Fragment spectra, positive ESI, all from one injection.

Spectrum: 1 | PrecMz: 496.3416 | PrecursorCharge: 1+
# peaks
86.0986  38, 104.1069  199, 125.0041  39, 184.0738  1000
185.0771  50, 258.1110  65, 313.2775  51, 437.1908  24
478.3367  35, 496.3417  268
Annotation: Fragments: 258.1110 C8H21NO6P+, 184.0738 C5H15NO4P+, 104.1069 C5H14NO+. LPC 16:0, C24H50NO7P, [M+H]+; lysophosphatidylcholine by its class-specific fragments. Branching and the place of the chain on the backbone are not determined. tR 6.5 min.

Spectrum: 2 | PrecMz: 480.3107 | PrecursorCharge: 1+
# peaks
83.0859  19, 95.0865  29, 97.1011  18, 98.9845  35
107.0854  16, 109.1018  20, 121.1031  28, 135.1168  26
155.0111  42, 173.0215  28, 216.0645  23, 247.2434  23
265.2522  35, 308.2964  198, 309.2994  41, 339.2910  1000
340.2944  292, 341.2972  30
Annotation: LPE 18:1, C23H46NO7P, [M+H]+; lysophosphatidylethanolamine by its class-specific fragments. tR 6.6 min.

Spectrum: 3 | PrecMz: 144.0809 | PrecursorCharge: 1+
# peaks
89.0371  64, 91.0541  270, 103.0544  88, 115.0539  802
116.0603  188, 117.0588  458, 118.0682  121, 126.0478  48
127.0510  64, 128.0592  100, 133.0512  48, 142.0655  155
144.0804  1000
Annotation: The ion is C10H10N+. Likely class: Indoles and derivatives. (p = 1.00). tR 1.3 min.

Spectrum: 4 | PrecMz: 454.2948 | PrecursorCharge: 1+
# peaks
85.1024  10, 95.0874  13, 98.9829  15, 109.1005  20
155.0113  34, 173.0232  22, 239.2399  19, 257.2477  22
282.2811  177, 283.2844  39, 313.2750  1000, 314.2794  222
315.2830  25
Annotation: Lipid: LPE 16:0 (C21H44NO7P, [M+H]+). tR 6.4 min.

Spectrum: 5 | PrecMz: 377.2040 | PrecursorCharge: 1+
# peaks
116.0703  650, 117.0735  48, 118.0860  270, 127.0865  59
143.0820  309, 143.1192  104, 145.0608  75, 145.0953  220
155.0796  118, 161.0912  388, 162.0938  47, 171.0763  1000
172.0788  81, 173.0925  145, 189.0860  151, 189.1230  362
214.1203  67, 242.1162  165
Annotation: Likely formula C15H28N4O7 ([M+H]+, ion C15H29N4O7+). (p = 0.97). tR 0.5 min.
Ranked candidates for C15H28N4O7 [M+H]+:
  CC(NC(=O)C(NC(=O)C(N)CO)C(C)O)C(=O)NC(C(=O)O)C(C)C (in silico): 0.20
  not listed: 0.80

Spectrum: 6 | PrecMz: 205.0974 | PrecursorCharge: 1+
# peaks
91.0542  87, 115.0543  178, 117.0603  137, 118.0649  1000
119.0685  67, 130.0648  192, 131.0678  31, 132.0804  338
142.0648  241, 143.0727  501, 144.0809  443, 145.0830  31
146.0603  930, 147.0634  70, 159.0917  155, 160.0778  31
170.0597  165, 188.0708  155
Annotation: [M+H]+ of Tryptophan (C11H12N2O2); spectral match. [nH]1cc(CC(N)C(=O)O)c2ccccc12. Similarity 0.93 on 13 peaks. tR 1.0 min.

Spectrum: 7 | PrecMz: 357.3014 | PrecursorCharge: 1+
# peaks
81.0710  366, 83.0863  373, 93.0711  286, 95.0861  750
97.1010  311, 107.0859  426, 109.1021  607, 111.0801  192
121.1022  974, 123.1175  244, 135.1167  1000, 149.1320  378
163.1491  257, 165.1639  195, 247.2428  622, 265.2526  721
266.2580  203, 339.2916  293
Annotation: Main product ions: 265.2526 C18H33O+, 135.1167 C10H15+, 121.1022 C9H13+, 95.0861 C7H11+. MG 18:1, C21H40O4, [M+H]+ (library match). The chain is known only by its carbons and double bonds. Compound class: monoacylglycerol. tR 8.1 min.

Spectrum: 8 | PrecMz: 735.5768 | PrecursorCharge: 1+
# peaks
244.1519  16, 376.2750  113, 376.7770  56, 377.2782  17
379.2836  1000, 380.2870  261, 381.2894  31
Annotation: The ion is C42H80NaO8+. Likely class: Glycerolipids. (p = 0.95). tR 8.1 min.

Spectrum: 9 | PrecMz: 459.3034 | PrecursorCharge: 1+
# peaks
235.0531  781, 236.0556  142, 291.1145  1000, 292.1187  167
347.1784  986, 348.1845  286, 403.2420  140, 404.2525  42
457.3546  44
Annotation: Peaks explained: 347.1784 C20H28O3P+, 291.1145 C16H20O3P+. Likely formula C28H43O3P ([M+H]+, ion C28H44O3P+). Likely class: Benzene and substituted derivatives. (p = 0.91). tR 9.4 min.
Ranked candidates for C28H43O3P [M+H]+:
  bis(2,4-ditert-butylphenyl) hydrogen phosphite, CC(C)(C)c1ccc(OP(O)Oc2ccc(C(C)(C)C)cc2C(C)(C)C)c(C(C)(C)C)c1: 0.49
  bis(3,5-ditert-butylphenyl) hydrogen phosphite, CC(C)(C)c1cc(OP(O)Oc2cc(C(C)(C)C)cc(C(C)(C)C)c2)cc(C(C)(C)C)c1: 0.03
  bis(3,4-ditert-butylphenyl) hydrogen phosphite, CC(C)(C)c1ccc(OP(O)Oc2ccc(C(C)(C)C)c(C(C)(C)C)c2)cc1C(C)(C)C: 0.03
  not listed: 0.45

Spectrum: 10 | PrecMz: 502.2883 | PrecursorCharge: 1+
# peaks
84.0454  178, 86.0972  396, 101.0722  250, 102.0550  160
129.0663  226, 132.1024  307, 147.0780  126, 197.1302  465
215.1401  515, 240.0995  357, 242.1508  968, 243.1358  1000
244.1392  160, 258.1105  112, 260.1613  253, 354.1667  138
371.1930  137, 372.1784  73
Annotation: The ion is C22H40N5O8+. (p = 0.96). tR 2.9 min.

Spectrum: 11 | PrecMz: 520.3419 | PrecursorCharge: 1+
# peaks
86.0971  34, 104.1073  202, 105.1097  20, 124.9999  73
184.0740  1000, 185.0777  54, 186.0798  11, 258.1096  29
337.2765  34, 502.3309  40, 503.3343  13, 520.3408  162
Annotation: Fragments are those of a lysophosphatidylcholine. Mass fits LPC 18:2, C26H50NO7P, as [M+H]+. Double-bond position and branching are not determined. tR 6.3 min.

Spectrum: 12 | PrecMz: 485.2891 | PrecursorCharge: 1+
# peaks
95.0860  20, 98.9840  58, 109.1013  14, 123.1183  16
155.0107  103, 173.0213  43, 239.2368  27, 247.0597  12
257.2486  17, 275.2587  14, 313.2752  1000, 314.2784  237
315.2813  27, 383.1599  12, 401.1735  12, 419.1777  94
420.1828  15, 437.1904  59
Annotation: LPG 16:0, C22H45O9P, [M+H]+ (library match). The spectrum gives chain length, not branching or attachment site. Belongs to lysophosphatidylglycerol. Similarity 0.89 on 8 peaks. tR 6.6 min.

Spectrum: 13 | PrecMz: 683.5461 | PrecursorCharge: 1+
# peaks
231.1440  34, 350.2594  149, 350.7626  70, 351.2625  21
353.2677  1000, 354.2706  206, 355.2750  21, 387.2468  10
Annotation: The ion is C38H76NaO8+. (p = 0.99). tR 8.0 min.

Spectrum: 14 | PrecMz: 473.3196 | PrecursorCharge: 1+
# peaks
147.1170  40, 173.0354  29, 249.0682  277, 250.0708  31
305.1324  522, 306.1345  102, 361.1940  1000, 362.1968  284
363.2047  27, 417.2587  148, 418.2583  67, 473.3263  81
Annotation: Likely formula C29H45O3P ([M+H]+, ion C29H46O3P+). Likely class: Benzene and substituted derivatives. (p = 0.94). tR 9.3 min.
Ranked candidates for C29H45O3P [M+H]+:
  CC(C)(C)c1ccc(OP(C)(=O)Oc2ccc(C(C)(C)C)cc2C(C)(C)C)c(C(C)(C)C)c1: 0.25
  bis(2,4-ditert-butylphenyl) methyl phosphite, COP(Oc1ccc(C(C)(C)C)cc1C(C)(C)C)Oc1ccc(C(C)(C)C)cc1C(C)(C)C: 0.14
  Cc1cc(C(C)(C)C)c(OP(O)Oc2ccc(C(C)(C)C)cc2C(C)(C)C)c(C(C)(C)C)c1: 0.11
  not listed: 0.50

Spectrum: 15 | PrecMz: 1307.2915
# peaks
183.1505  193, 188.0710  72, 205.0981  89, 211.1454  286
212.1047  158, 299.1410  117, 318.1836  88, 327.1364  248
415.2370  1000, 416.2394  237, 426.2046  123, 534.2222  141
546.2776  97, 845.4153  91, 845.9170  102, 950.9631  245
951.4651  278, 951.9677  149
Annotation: Unknown. tR 4.5 min.

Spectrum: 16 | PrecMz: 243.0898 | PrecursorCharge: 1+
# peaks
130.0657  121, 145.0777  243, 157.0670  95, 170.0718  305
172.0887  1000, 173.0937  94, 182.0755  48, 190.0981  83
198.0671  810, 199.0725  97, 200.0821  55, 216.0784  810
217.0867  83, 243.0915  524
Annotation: Peaks explained: 216.0784 C11H10N3O2+, 198.0671 C11H8N3O+, 172.0887 C10H10N3+. lumichrome, C12H10N4O2, [M+H]+, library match (level 2). SMILES c1(C)cc2nc3c(=O)[nH]c(=O)[nH]c3nc2cc1C. Class: Organoheterocyclic compounds > Pteridines and derivatives. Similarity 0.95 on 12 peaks. tR 3.5 min.

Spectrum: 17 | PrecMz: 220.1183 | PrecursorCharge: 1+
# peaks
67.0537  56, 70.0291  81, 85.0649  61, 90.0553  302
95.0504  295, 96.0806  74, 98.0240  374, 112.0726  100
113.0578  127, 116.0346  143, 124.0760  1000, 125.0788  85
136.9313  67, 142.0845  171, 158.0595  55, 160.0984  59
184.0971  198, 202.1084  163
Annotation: Tentative: pantothenic acid (C9H17NO5, [M+H]+), CC(C)(CO)C(O)C(=O)NCCC(=O)O, or a close isomer. Class: Organic oxygen compounds / Organooxygen compounds. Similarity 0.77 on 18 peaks. tR 0.6 min.

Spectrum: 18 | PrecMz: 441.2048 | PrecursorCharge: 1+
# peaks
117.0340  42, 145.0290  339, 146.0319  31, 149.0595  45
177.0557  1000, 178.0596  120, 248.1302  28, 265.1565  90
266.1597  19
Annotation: [M+H]+ of Diferuloyl putrescine (C24H28N2O6); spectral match. COc1cc(C=CC(=O)NCCCCNC(=O)C=Cc2ccc(O)c(OC)c2)ccc1O. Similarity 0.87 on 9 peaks. tR 4.0 min.

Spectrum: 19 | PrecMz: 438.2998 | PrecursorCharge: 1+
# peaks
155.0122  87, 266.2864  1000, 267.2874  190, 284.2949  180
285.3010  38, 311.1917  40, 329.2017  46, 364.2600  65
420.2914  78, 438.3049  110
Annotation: C21H44NO6P, [M+H]+: LPE O-16:1 or an isomer (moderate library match). Double-bond position and branching are not determined. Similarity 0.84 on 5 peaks. tR 6.6 min.

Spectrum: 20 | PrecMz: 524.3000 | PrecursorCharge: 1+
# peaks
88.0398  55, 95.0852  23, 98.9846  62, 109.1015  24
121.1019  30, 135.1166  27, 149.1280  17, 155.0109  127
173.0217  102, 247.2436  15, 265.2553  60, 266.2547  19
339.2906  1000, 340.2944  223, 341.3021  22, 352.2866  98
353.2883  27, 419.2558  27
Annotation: C24H46NO9P, [M+H]+: LPS 18:1 or an isomer (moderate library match). Double-bond position and branching are not determined. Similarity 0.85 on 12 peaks. tR 6.5 min.

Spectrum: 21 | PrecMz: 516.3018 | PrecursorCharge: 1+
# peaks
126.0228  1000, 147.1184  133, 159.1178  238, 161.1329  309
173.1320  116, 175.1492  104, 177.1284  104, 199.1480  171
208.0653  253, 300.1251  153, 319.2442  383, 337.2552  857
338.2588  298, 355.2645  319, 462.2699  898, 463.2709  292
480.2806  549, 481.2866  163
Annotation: [M+H]+ of taurohyocholic acid (C26H45NO7S); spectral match. CC(CCC(=O)NCCS(=O)(=O)O)C1CCC2C3C(O)C(O)C4CC(O)CCC4(C)C3CCC12C. tR 4.0 min.

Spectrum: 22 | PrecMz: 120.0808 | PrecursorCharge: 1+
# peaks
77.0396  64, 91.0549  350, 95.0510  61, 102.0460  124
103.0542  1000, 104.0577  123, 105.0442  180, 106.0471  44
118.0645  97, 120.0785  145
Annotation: The ion is C8H10N+. May be an in-source fragment. (p = 1.00). tR 0.5 min.

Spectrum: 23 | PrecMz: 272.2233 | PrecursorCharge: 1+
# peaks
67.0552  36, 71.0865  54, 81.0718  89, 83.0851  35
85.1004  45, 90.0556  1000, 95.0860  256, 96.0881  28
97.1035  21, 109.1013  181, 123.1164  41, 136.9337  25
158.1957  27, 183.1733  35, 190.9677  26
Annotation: [M+H]+ of C15H29NO3; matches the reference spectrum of CCCCCCCCCCCC(=O)NC(C)C(=O)O. Could also be N-Dodecanoyl-N-methylglycine. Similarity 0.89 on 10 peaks. tR 6.4 min.

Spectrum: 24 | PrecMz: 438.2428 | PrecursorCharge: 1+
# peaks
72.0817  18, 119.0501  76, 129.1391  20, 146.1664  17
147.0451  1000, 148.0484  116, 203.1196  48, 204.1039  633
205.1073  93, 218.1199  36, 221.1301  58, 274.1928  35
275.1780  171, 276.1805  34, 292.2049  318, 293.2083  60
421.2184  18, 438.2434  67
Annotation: Putatively Dicoumaroyl Spermidine (C25H31N3O4, [M+H]+): c1cc(O)ccc1C=CC(=O)NCCCNCCCCNC(=O)C=Cc1ccc(O)cc1 Stereochemistry is not determined. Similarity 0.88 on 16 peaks. tR 3.3 min.

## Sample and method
Sample origin: Mus musculus
Acquired on: impact
Method: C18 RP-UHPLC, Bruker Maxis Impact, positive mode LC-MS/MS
Keywords: GNPS, Metabolomics, mus musculus
MassIVE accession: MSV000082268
